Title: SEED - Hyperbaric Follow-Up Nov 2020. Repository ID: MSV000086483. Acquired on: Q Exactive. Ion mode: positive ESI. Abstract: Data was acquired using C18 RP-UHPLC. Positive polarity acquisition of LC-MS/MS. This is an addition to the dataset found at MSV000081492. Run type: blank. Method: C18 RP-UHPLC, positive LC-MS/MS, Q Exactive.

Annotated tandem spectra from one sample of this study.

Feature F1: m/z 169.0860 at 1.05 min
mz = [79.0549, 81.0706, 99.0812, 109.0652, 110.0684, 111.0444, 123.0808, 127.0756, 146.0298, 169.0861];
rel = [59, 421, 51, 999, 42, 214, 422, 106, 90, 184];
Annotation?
Ion C9H13O3+, likely [M+H]+ of C9H12O3; structure open.
Candidates for C9H12O3 [M+H]+, with the chance of each: 0.16 3-methyl-2-(3-oxobutyl)-2H-furan-5-one, CC(=O)CCC1OC(=O)C=C1C; 0.08 CC(=O)CCC1=C(C)COC1=O (in silico); 0.05 3,5-dimethyl-5-(2-oxopropyl)furan-2-one, CC(=O)CC1(C)C=C(C)C(=O)O1; 0.03 2-(3-oxobutyl)cyclopentane-1,3-dione, CC(=O)CCC1C(=O)CCC1=O; 0.68 not listed

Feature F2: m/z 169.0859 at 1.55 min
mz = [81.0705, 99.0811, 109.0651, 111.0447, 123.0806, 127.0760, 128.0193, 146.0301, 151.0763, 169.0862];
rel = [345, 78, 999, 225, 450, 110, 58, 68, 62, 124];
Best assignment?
Ion C9H13O3+, likely [M+H]+ of C9H12O3; structure open.
Candidates for C9H12O3 [M+H]+, with the chance of each: 0.14 3-methyl-2-(3-oxobutyl)-2H-furan-5-one, CC(=O)CCC1OC(=O)C=C1C; 0.14 3,5-dimethyl-5-(2-oxopropyl)furan-2-one, CC(=O)CC1(C)C=C(C)C(=O)O1; 0.05 CC(=O)CCC1=C(C)COC1=O (in silico); 0.67 not listed

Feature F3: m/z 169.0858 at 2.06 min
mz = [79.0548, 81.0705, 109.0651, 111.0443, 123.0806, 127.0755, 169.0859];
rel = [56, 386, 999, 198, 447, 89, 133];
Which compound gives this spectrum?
Composition C9H13O3+; not identified further.

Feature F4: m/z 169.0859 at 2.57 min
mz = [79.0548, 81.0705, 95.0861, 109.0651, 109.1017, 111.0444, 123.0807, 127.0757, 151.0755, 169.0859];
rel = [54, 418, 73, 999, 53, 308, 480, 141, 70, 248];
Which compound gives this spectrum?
Ion C9H13O3+, likely [M+H]+ of C9H12O3; structure open.
Candidates for C9H12O3 [M+H]+, with the chance of each: 0.04 3-methyl-2-(3-oxobutyl)-2H-furan-5-one, CC(=O)CCC1OC(=O)C=C1C; 0.04 3,5-dimethyl-5-(2-oxopropyl)furan-2-one, CC(=O)CC1(C)C=C(C)C(=O)O1; 0.04 CC(=O)CCC1=C(C)COC1=O (in silico); 0.88 not listed

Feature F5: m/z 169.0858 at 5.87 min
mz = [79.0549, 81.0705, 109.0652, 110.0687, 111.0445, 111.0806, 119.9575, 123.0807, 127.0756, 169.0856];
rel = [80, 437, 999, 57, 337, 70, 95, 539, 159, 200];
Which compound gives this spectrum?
Composition C9H13O3+; not identified further.

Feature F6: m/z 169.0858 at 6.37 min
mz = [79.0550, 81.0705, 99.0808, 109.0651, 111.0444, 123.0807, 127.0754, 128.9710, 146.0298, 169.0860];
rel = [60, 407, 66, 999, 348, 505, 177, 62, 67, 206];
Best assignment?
Ion C9H13O3+, likely [M+H]+ of C9H12O3; structure open.
Candidates for C9H12O3 [M+H]+, with the chance of each: 0.16 3-methyl-2-(3-oxobutyl)-2H-furan-5-one, CC(=O)CCC1OC(=O)C=C1C; 0.08 CC(=O)CCC1=C(C)COC1=O (in silico); 0.05 3,5-dimethyl-5-(2-oxopropyl)furan-2-one, CC(=O)CC1(C)C=C(C)C(=O)O1; 0.03 2-(3-oxobutyl)cyclopentane-1,3-dione, CC(=O)CCC1C(=O)CCC1=O; 0.68 not listed

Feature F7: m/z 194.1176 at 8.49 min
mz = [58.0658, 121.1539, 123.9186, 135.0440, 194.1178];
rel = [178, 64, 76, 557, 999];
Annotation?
Ion C11H16NO2+, likely [M+H]+ of C11H15NO2; structure open.
Candidates for C11H15NO2 [M+H]+, with the chance of each: 0.18 1,3-Benzodioxolylbutanamine, CCC(N)Cc1ccc2c(c1)OCO2; 0.04 3-[[ethyl(methyl)amino]methyl]benzoic acid, CCN(C)Cc1cccc(C(=O)O)c1; 0.03 CNC(C)Cc1cccc(C(=O)O)c1 (in silico); 0.75 not listed

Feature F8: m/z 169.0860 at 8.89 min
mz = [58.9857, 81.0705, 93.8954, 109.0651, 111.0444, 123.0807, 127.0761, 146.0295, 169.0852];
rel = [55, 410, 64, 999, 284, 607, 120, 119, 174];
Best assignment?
Ion C9H13O3+, likely [M+H]+ of C9H12O3; structure open.
Candidates for C9H12O3 [M+H]+, with the chance of each: 0.16 3-methyl-2-(3-oxobutyl)-2H-furan-5-one, CC(=O)CCC1OC(=O)C=C1C; 0.08 CC(=O)CCC1=C(C)COC1=O (in silico); 0.05 3,5-dimethyl-5-(2-oxopropyl)furan-2-one, CC(=O)CC1(C)C=C(C)C(=O)O1; 0.03 2-(3-oxobutyl)cyclopentane-1,3-dione, CC(=O)CCC1C(=O)CCC1=O; 0.68 not listed

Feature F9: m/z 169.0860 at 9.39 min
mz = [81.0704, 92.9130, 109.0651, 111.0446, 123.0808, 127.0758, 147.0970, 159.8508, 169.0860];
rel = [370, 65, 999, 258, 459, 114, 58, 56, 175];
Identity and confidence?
Ion C9H13O3+, likely [M+H]+ of C9H12O3; structure open.
Candidates for C9H12O3 [M+H]+, with the chance of each: 0.23 3-methyl-2-(3-oxobutyl)-2H-furan-5-one, CC(=O)CCC1OC(=O)C=C1C; 0.10 3,5-dimethyl-5-(2-oxopropyl)furan-2-one, CC(=O)CC1(C)C=C(C)C(=O)O1; 0.05 CC(=O)CCC1=C(C)COC1=O (in silico); 0.62 not listed

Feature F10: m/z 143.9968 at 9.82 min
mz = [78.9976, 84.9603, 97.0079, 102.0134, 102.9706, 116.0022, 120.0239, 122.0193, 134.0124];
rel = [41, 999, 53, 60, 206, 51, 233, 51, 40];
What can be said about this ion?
Unassigned.

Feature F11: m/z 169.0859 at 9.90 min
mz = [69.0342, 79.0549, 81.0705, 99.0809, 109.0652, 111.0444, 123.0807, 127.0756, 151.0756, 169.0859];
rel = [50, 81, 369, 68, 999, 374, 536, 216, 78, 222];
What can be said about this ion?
Ion C9H13O3+, likely [M+H]+ of C9H12O3; structure open.
Candidates for C9H12O3 [M+H]+, with the chance of each: 0.09 3-methyl-2-(3-oxobutyl)-2H-furan-5-one, CC(=O)CCC1OC(=O)C=C1C; 0.05 3,5-dimethyl-5-(2-oxopropyl)furan-2-one, CC(=O)CC1(C)C=C(C)C(=O)O1; 0.04 CC(=O)CCC1=C(C)COC1=O (in silico); 0.82 not listed

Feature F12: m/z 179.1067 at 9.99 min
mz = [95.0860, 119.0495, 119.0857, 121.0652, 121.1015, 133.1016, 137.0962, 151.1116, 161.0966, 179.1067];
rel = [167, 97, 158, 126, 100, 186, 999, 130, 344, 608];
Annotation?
Composition C11H15O2+; not identified further. Likely class: Organooxygen compounds.

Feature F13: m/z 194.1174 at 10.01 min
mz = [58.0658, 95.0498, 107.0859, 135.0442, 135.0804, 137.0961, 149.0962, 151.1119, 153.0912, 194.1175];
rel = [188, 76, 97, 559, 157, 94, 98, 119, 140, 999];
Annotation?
Composition C11H16NO2+; not identified further.
Candidates, with the chance of each: 0.19 1,3-Benzodioxolylbutanamine, CCC(N)Cc1ccc2c(c1)OCO2 as [M+H]+; 0.05 3,4-Methylenedioxy-N-methylamphetamine (MDMA), CNC(C)Cc1ccc2c(c1)OCO2 as [M+H]+; 0.04 (4-carboxyphenyl)methyl-trimethylazanium, C[N+](C)(C)Cc1ccc(C(=O)O)cc1 as [M]+; 0.72 not listed

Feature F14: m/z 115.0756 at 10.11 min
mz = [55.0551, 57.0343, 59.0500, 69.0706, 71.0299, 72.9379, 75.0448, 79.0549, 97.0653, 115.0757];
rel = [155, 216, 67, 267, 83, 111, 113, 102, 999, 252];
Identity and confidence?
Ion C6H11O2+, likely [M+H]+ of C6H10O2; structure open.
Candidates for C6H10O2 [M+H]+, with the chance of each: 0.09 Hexane-2,5-dione, CC(=O)CCC(C)=O; 0.08 4-hydroxyhex-4-en-2-one, CC=C(O)CC(C)=O; 0.04 1-prop-1-en-2-yloxypropan-2-one, C=C(C)OCC(C)=O; 0.79 not listed

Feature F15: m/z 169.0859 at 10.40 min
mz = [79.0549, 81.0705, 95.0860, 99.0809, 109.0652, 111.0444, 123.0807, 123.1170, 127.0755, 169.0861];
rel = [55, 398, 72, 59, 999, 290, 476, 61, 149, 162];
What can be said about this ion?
Composition C9H13O3+; not identified further.

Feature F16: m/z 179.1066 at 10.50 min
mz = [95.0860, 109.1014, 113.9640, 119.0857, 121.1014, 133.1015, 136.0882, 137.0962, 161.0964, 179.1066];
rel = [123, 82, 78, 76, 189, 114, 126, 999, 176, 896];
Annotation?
Composition C11H15O2+; not identified further.

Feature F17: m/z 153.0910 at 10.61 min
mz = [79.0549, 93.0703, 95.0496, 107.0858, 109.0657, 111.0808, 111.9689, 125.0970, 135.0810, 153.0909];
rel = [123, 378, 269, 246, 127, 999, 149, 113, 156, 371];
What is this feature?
Composition C9H13O2+; not identified further.

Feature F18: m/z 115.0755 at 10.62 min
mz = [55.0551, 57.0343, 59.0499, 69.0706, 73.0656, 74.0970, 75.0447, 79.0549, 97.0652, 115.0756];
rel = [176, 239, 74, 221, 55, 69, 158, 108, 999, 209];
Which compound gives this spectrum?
Ion C6H11O2+, likely [M+H]+ of C6H10O2; structure open.
Candidates for C6H10O2 [M+H]+, with the chance of each: 0.10 Hexane-2,5-dione, CC(=O)CCC(C)=O; 0.08 4-hydroxyhex-4-en-2-one, CC=C(O)CC(C)=O; 0.04 1-prop-1-en-2-yloxypropan-2-one, C=C(C)OCC(C)=O; 0.78 not listed

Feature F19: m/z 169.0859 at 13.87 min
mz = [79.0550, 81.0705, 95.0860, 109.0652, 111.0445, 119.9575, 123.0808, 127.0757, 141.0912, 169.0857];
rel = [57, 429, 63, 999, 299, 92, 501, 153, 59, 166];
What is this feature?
Composition C9H13O3+; not identified further.

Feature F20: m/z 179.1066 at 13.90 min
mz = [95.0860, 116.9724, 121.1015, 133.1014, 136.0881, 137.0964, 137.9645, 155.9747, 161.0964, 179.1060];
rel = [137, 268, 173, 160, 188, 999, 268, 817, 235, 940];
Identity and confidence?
Ion C11H15O2+, likely [M+H]+ of C11H14O2; structure open.

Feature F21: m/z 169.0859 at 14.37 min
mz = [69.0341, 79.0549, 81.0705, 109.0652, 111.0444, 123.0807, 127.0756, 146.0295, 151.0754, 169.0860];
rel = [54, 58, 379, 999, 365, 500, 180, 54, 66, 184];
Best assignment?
Ion C9H13O3+, likely [M+H]+ of C9H12O3; structure open.
Candidates for C9H12O3 [M+H]+, with the chance of each: 0.23 3-methyl-2-(3-oxobutyl)-2H-furan-5-one, CC(=O)CCC1OC(=O)C=C1C; 0.10 3,5-dimethyl-5-(2-oxopropyl)furan-2-one, CC(=O)CC1(C)C=C(C)C(=O)O1; 0.05 CC(=O)CCC1=C(C)COC1=O (in silico); 0.62 not listed

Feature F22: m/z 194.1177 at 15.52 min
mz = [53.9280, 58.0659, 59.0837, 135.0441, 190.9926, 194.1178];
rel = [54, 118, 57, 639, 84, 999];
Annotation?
Ion C11H16NO2+, likely [M+H]+ of C11H15NO2; structure open.
Candidates for C11H15NO2 [M+H]+, with the chance of each: 0.11 1,3-Benzodioxolylbutanamine, CCC(N)Cc1ccc2c(c1)OCO2; 0.04 CNC(C)Cc1cccc(C(=O)O)c1 (in silico); 0.85 not listed
